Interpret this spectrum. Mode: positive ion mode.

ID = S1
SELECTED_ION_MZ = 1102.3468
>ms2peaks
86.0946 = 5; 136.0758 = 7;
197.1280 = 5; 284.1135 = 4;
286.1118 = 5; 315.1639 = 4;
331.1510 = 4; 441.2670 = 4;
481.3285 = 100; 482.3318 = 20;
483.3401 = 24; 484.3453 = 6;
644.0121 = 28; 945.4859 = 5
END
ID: Not annotated. Elutes at 6.3 min.

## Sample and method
Species: Mus musculus
Instrument: impact
Study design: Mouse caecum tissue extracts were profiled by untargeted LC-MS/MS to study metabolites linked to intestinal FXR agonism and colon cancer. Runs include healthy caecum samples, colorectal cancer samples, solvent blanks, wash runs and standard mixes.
Health: healthy
Extract: methanol-water (1:1)
Material: caecum tissue
Method: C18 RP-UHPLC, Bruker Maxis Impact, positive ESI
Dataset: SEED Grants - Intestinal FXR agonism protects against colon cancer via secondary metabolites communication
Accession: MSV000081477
